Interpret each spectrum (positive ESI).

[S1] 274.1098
79.0564 , 0.12;
103.0554 , 0.75 (C8H7+);
104.0588 , 0.06;
105.0703 , 0.06 (C8H9+);
107.0508 , 0.40 (C7H7O+);
108.0508 , 0.03;
121.0675 , 0.06;
126.0560 , 1.00 (C6H8NO2+);
127.0572 , 0.05;
131.0518 , 0.24;
133.1080 , 0.04;
149.0632 , 0.04;
217.0751 , 0.04;
274.1085 , 0.31 (precursor)
Interpretation: Composition C15H16NO4+; not identified further. It comes off at 3.1 min.
Chance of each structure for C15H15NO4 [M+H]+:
  0.15 Cc1c(O)c(=O)ccn1C(Cc1ccccc1)C(=O)O
  0.85 other

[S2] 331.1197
93.0716 , 0.03 (C7H9+);
97.0658 , 0.02;
105.0351 , 0.30 (C7H5O+);
105.0701 , 0.02 (C8H9+);
106.0395 , 0.02;
119.0870 , 0.02;
121.1028 , 0.02;
145.1019 , 0.02;
149.0619 , 1.00 (C9H9O2+);
150.0652 , 0.09;
215.0280 , 0.02;
331.1190 , 0.18 (precursor)
Interpretation: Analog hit: Diffractaic acid | COc1cc(C)c(C(=O)Oc2cc(C)c(C(=O)O)c(O)c2C)c(OC)c1C | [M+H]+ | delta -44.0262 | -C2H4O. (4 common, 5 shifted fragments) So [M+H]+ of C18H18O6. The scaffold is a hypothesis. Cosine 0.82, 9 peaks. It comes off at 4.8 min.

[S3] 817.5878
245.1549 , 0.03;
337.2544 , 0.04 (C24H33O+);
355.2654 , 1.00 (C24H35O2+);
356.2693 , 0.30;
357.2729 , 0.04;
373.2764 , 0.61 (C24H37O3+);
374.2797 , 0.17;
375.2830 , 0.02
Interpretation: Composition C48H81O10+; not identified further. It comes off at 5.2 min.
Chance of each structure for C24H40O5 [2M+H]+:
  0.30 cholic acid, CC(CCC(=O)O)C1CCC2C3C(O)CC4CC(O)CCC4(C)C3CC(O)C12C
  0.70 other

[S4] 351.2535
93.0693 , 0.55 (C7H9+);
105.0367 , 0.49;
105.0714 , 0.69 (C8H9+);
107.0858 , 0.49 (C8H11+);
119.0856 , 0.68 (C9H11+);
133.1026 , 0.59 (C10H13+);
145.1035 , 0.37 (C11H13+);
147.1164 , 0.71 (C11H15+);
161.1318 , 0.76 (C12H17+);
163.0722 , 0.45;
251.2136 , 0.56;
277.2165 , 0.39 (C18H29O2+ loss of C3H6O2);
291.1932 , 1.00 (C18H27O3+ loss of C3H8O);
349.2003 , 0.57
Interpretation: Composition C21H35O4+; not identified further. It comes off at 5.5 min.

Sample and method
Sample origin: Homo sapiens
MS platform: maXis
Preparation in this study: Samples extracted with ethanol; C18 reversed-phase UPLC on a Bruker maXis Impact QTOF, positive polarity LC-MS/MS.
Material: feces
Method: C18 RP-UPLC maXis Impact positive mode
Clinical group: healthy late preterm infant
Keywords: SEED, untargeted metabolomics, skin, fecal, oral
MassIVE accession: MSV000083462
